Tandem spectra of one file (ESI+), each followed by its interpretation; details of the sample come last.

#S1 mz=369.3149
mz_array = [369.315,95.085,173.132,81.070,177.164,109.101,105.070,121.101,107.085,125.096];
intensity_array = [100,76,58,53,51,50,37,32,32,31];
ann = ["C26H41O+ (precursor)","C7H11+","C13H17+","C6H9+","C13H21+","C8H13+","C8H9+","","C8H11+","C8H13O+"]
What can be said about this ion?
Ion formula C26H41O+; adduct and structure open. Estimated probability 0.99. It comes off at 8.3 min.

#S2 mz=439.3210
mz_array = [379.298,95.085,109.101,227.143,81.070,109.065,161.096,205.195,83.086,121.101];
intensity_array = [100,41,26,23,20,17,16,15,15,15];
ann = ["C27H39O+","C7H11+","C8H13+","C16H19O+","C6H9+","C7H9O+","C11H13O+","C15H25+","C6H11+",""]
Which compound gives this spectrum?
Ion formula C29H43O3+; adduct and structure open. Estimated probability 0.99. It comes off at 8.4 min.

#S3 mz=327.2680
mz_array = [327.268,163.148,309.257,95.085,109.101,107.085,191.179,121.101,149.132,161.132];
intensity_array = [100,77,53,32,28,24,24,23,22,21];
ann = ["C23H35O+ (precursor)","C12H19+","C23H33+","C7H11+","C8H13+","C8H11+","C14H23+","","C11H17+","C12H17+"]
Annotation?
Ion formula C23H35O+; adduct and structure open. Estimated probability 0.99. It comes off at 8.4 min.

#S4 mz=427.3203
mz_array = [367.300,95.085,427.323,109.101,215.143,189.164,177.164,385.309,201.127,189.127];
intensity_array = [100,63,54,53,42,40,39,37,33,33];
ann = ["C26H39O+","C7H11+","C28H43O3+ (precursor)","C8H13+","C15H19O+","C14H21+","C13H21+","C26H41O2+","C14H17O+","C13H17O+"]
Annotation?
Ion formula C28H43O3+; adduct and structure open. Estimated probability 0.99. It comes off at 8.3 min.

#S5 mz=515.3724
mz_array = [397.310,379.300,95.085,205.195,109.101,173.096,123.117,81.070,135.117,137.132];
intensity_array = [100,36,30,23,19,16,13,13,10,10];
ann = ["C27H41O2+","C27H39O+","C7H11+","C15H25+","C8H13+","C12H13O+","","C6H9+","","C10H17+"]
Best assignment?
Ion formula C32H51O5+; adduct and structure open. Estimated probability 1.00. It comes off at 8.2 min.

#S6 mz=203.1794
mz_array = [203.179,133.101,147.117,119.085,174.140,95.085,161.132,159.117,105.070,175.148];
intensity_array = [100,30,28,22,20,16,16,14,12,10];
ann = ["C15H23+ (precursor)","","C11H15+","C9H11+","C13H18+•","C7H11+","C12H17+","C12H15+","C8H9+","C13H19+"]
Identity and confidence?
Ion formula C15H23+; adduct and structure open. Estimated probability 1.00. It comes off at 8.3 min.

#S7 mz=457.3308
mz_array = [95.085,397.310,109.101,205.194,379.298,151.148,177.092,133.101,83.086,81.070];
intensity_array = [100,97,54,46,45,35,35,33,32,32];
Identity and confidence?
No confident match or formula. It comes off at 8.4 min.

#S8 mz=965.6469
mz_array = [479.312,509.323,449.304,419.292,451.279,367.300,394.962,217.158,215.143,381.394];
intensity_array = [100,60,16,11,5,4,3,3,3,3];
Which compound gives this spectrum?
No confident match or formula. It comes off at 8.2 min.

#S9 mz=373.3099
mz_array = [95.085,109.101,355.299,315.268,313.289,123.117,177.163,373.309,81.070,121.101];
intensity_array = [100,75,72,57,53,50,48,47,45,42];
ann = ["C7H11+","C8H13+","C25H39O+","C22H35O+","C23H37+","","C13H21+","C25H41O2+ (precursor)","C6H9+",""]
What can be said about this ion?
Ion formula C25H41O2+; adduct and structure open. Estimated probability 0.99. It comes off at 8.4 min.

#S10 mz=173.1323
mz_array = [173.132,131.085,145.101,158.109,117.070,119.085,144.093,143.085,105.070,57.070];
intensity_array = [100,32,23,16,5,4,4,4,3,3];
ann = ["C13H17+ (precursor)","C10H11+","C11H13+","C12H14+•","C9H9+","C9H11+","C11H12+•","C11H11+","C8H9+","C4H9+"]
What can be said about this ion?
Ion formula C13H17+; adduct and structure open. Estimated probability 1.00. It comes off at 8.3 min.

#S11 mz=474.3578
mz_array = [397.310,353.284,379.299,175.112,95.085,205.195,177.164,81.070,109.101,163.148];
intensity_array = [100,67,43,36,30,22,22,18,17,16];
ann = ["C27H41O2+","C25H37O+","C27H39O+","C12H15O+","C7H11+","C15H25+","C13H21+","C6H9+","C8H13+","C12H19+"]
Which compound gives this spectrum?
Ion formula C29H48NO4+; adduct and structure open. Estimated probability 1.00. It comes off at 8.3 min.

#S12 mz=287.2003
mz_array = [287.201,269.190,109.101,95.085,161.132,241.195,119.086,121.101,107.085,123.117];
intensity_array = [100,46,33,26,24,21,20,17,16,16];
ann = ["C19H27O2+ (precursor)","C19H25O+","C8H13+","C7H11+","C12H17+","C18H25+","C9H11+","","C8H11+",""]
Identity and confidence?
Ion formula C19H27O2+; adduct and structure open. Estimated probability 1.00. It comes off at 8.4 min.

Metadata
Source given for the study: environmental samples
Mass spectrometer: Q Exactive
Preparation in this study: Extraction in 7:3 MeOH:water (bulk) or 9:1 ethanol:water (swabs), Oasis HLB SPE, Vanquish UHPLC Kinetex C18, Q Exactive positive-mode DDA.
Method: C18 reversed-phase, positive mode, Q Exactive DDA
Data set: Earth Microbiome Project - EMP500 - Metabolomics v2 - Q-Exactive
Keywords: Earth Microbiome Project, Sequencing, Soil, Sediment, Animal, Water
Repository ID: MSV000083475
